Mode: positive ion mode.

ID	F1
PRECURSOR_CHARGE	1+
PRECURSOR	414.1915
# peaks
(89.0606,492)
(185.1330,532) <C14H17+>
(211.1120,1000) <C15H15O+>
(213.1277,834) <C15H17O+>
(239.1066,942) <C16H15O2+>
(265.1228,414) <C18H17O2+>
(283.1331,416) <C18H19O3+>
(336.1594,825) <C21H22NO3+ loss of C2H6O3>
(354.1688,387)
(375.0475,963)
END
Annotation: Ion C23H28NO6+, likely [M+H]+ of C23H27NO6; structure open. RT 13.5 min.

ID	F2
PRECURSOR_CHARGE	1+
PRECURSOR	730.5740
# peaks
(69.0709,299) <C5H9+>
(81.0707,348) <C6H9+>
(83.0864,360) <C6H11+>
(95.0863,321) <C7H11+>
(97.1021,295) <C7H13+>
(121.1017,218) <C9H13+>
(339.2896,1000) <C21H39O3+>
(340.2925,276)
(367.3205,821) <C23H43O3+>
(368.3240,219)
END
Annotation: Ion formula C41H81NO7P+; adduct and structure open. Class: Glycerophospholipids. RT 13.0 min.

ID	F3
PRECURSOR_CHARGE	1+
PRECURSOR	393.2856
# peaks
(71.0865,40) <C5H11+>
(149.0235,263) <C8H5O3+>
(150.0269,51)
(376.2594,1000) <C21H34N3O3+ loss of NH3>
(377.2624,259)
END
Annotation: Ion formula probably C21H37N4O3+. RT 13.1 min.
Structure candidates for C21H33N3O3 [M+NH4]+, most likely first: CC(C)(C)C(=O)Nc1cc(NC(=O)C(C)(C)C)cc(NC(=O)C(C)(C)C)c1, p=25%; something else, p=75%

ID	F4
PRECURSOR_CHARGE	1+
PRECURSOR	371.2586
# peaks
(88.0765,100)
(89.0606,75)
(105.0706,1000) <C8H9+>
(106.0740,68)
(283.2634,146)
(335.2373,132) <C24H31O+ loss of 2 H2O>
(353.2477,309) <C24H33O2+ loss of H2O>
(354.2509,93)
(355.2627,108)
(371.2581,483) <precursor>
END
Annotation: Ion formula C24H35O3+; adduct and structure open. RT 13.5 min.

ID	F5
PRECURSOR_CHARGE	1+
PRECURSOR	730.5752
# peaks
(69.0709,308) <C5H9+>
(81.0708,311) <C6H9+>
(83.0864,356) <C6H11+>
(95.0863,346) <C7H11+>
(97.1019,261) <C7H13+>
(109.1017,234) <C8H13+>
(339.2897,1000) <C21H39O3+>
(340.2929,252)
(367.3207,833) <C23H43O3+>
(368.3243,226)
END
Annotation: Ion formula C41H81NO7P+; adduct and structure open. Class: Glycerophospholipids. RT 13.2 min.

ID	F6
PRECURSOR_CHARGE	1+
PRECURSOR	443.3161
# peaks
(89.0608,103)
(211.1486,119) <C16H19+>
(301.2165,120) <C20H29O2+>
(335.2372,397)
(336.2398,101)
(353.2477,1000) <C24H33O2+ loss of C4H10O2>
(354.2516,271)
(371.2582,519) <C24H35O3+ loss of C4H8O>
(372.2608,148)
(443.3165,268) <precursor>
END
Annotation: Ion formula C28H43O4+; adduct and structure open. Class: Steroids and steroid derivatives. RT 13.3 min.

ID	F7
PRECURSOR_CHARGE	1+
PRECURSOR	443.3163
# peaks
(211.1486,58) <C16H19+>
(229.1590,87) <C16H21O+>
(301.2167,97) <C20H29O2+>
(335.2371,323)
(336.2401,82)
(353.2476,1000) <C24H33O2+ loss of C4H10O2>
(354.2510,261)
(371.2581,480) <C24H35O3+ loss of C4H8O>
(372.2616,128)
(443.3154,281) <precursor>
END
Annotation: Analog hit: 3alpha,6beta,7beta,12alpha-Tetrahydroxy-5beta-cholan-24-oic Acid | CC(CCC(=O)O)C1CCC2C3C(O)C(O)C4CC(O)CCC4(C)C3CC(O)C12C | [M+H-2H2O]+ | delta +54.0470 | +C4H6. Ion formula C28H43O4+. The formula is firmer than the structure. RT 13.5 min.

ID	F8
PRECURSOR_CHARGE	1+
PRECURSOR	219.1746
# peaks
(101.0604,33)
(119.0860,23) <C9H11+>
(121.0289,59)
(159.1170,156) <C12H15+ loss of C3H8O>
(160.1202,24)
(161.0960,25) <C11H13O+ loss of C4H10>
(203.1436,41) <C14H19O+ loss of CH4>
(205.1591,355) <C14H21O+ loss of CH2>
(206.1627,41)
(219.1745,1000) <precursor>
END
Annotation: Ion formula C15H23O+; adduct and structure open. RT 13.3 min.
Structure candidates for C15H24O2 [M+H-H2O]+, most likely first: 2,6-di-tert-butyl-4-methoxyphenol, COc1cc(C(C)(C)C)c(O)c(C(C)(C)C)c1, p=12%; 3,5-Di-tert-butyl-4-hydroxybenzyl alcohol, CC(C)(C)c1cc(CO)cc(C(C)(C)C)c1O, p=10%; something else, p=78%

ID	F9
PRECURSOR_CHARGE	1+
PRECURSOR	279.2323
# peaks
(67.0553,678) <C5H7+>
(69.0709,113) <C5H9+>
(81.0708,979) <C6H9+>
(95.0863,1000) <C7H11+>
(109.1017,433) <C8H13+>
(121.1017,114) <C9H13+>
(123.1174,316) <C9H15+>
(137.1328,208) <C10H17+>
(173.1327,126)
(279.2320,215) <precursor>
END
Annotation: Ion formula C18H31O2+; adduct and structure open. Class: Fatty Acyls. RT 13.4 min.

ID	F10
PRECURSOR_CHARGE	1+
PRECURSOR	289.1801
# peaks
(133.1018,649) <C10H13+>
(161.0964,416) <C11H13O+>
(176.1202,456) <C12H16O+•>
(211.1485,757) <C16H19+ loss of C2H6O3>
(215.1434,1000) <C15H19O+ loss of C3H6O2>
(227.1433,398) <C16H19O+ loss of C2H6O2>
(229.1593,426) <C16H21O+ loss of C2H4O2>
(239.1432,522) <C17H19O+ loss of CH6O2>
(257.1536,915) <C17H21O2+ loss of CH4O>
(289.1806,381) <precursor>
END
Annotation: Ion formula C18H25O3+; adduct and structure open. RT 13.4 min.

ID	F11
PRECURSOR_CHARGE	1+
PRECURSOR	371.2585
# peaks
(89.0607,211)
(95.0863,161) <C7H11+>
(105.0705,798) <C8H9+>
(165.0550,201) <C9H9O3+>
(283.2632,204)
(335.2375,227) <C24H31O+ loss of 2 H2O>
(342.0673,155)
(353.2471,472)
(354.2499,154)
(371.2581,1000) <precursor>
END
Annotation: Ion formula C24H35O3+; adduct and structure open. Possibly formed in the source. RT 13.3 min.

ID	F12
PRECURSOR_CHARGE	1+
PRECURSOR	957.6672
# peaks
(229.1593,48) <C16H21O+>
(335.2372,337) <C24H31O+>
(336.2397,81)
(353.2475,804) <C24H33O2+>
(354.2512,212)
(371.2581,1000) <C24H35O3+>
(372.2613,229)
(443.3153,165) <C28H43O4+>
(444.3210,65)
(480.2359,44)
END
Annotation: Ion formula C56H93O12+; adduct and structure open. Class: Steroids and steroid derivatives. RT 13.1 min.

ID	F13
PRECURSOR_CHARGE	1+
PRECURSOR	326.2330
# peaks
(81.0708,304) <C6H9+>
(95.0864,1000) <C7H11+>
(98.9850,339)
(107.0862,365) <C8H11+>
(109.1018,375) <C8H13+>
(121.1017,693) <C9H13+>
(133.1015,235) <C10H13+>
(147.1171,346) <C11H15+>
(169.0861,346) <C9H13O3+>
(203.1798,369) <C15H23+>
END
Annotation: Ion formula C18H32NO4+; adduct and structure open. RT 13.5 min.

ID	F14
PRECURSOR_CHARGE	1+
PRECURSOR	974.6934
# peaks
(335.2372,219) <C24H31O+>
(336.2408,60)
(353.2475,803) <C24H33O2+>
(354.2510,172)
(371.2580,1000) <C24H35O3+>
(372.2614,246)
(443.3156,468) <C28H43O4+>
(444.3188,146)
END
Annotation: Ion C56H96NO12+, likely [2M+NH4]+ of C28H46O6; structure open. Class: Steroids and steroid derivatives. Another ion of the same compound would help confirm this. RT 13.1 min.

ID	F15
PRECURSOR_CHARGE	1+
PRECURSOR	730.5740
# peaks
(69.0709,316) <C5H9+>
(81.0708,310) <C6H9+>
(83.0864,378) <C6H11+>
(95.0863,359) <C7H11+>
(97.1020,284) <C7H13+>
(109.1018,257) <C8H13+>
(121.1017,234) <C9H13+>
(339.2897,1000) <C21H39O3+>
(340.2932,228)
(367.3207,819) <C23H43O3+>
END
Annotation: Ion formula C41H81NO7P+; adduct and structure open. Class: Glycerophospholipids. RT 13.4 min.

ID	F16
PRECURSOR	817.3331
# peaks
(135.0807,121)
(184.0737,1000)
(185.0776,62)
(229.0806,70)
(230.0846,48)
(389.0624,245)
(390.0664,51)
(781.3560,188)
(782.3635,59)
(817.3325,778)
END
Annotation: Unassigned. RT 13.1 min.

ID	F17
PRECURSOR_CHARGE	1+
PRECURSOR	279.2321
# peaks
(67.0552,663) <C5H7+>
(69.0709,122) <C5H9+>
(81.0708,952) <C6H9+>
(95.0863,1000) <C7H11+>
(109.1017,443) <C8H13+>
(121.1016,127) <C9H13+>
(123.1173,361) <C9H15+>
(137.1329,186) <C10H17+>
(219.1744,138) <C15H23O+ loss of C3H8O>
(279.2319,228) <precursor>
END
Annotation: Ion formula C18H31O2+; adduct and structure open. Class: Fatty Acyls. RT 13.2 min.

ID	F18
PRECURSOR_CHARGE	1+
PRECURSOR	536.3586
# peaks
(135.0808,882) <C9H11O+>
(145.1225,120) <C8H17O2+>
(173.0963,128) <C12H13O+>
(191.1069,144) <C12H15O2+>
(209.1174,811) <C12H17O3+>
(210.1211,101)
(279.1956,1000) <C17H27O3+>
(280.1989,190)
(281.1748,189) <C16H25O4+>
(282.2792,147) <C18H36NO+>
END
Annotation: Ion C30H50NO7+, likely [M+NH4]+ of C30H46O7; structure open. Class: Benzene and substituted derivatives. RT 13.2 min.

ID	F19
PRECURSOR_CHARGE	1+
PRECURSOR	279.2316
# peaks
(67.0553,636) <C5H7+>
(81.0708,1000) <C6H9+>
(95.0863,973) <C7H11+>
(109.1017,441) <C8H13+>
(123.1173,281) <C9H15+>
(135.0809,178) <C9H11O+>
(137.1329,223) <C10H17+>
(223.1168,157)
(232.1221,217)
(279.2321,294) <precursor>
END
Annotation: Ion formula C18H31O2+; adduct and structure open. Class: Fatty Acyls. RT 13.0 min.

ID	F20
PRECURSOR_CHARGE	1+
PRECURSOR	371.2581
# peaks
(211.1488,53) <C16H19+>
(229.1592,71) <C16H21O+>
(243.1744,50) <C17H23O+>
(259.1688,54)
(277.2175,52) <C18H29O2+ loss of C6H6O>
(335.2371,214) <C24H31O+ loss of 2 H2O>
(336.2412,50)
(353.2475,433) <C24H33O2+ loss of H2O>
(354.2509,123)
(371.2581,1000) <precursor>
END
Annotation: Ion formula C24H35O3+; adduct and structure open. Class: Steroids and steroid derivatives. Possibly formed in the source. Co-elutes with F14, which gives this ion as a fragment: possibly formed in the source. RT 13.1 min.

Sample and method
Organism or sample type: Fusarium fujikuroi
Acquired on: Q Exactive
Study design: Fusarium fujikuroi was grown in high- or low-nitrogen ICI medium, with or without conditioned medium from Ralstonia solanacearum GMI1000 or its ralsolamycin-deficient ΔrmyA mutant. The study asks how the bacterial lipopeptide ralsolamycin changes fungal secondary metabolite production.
Sample metadata: material: culture extract; medium: low-nitrogen ICI medium (6 mM NH4NO3); treatment: conditioned medium of R. solanacearum ΔrmyA mutant (no ralsolamycin)
Project: Fusarium
MassIVE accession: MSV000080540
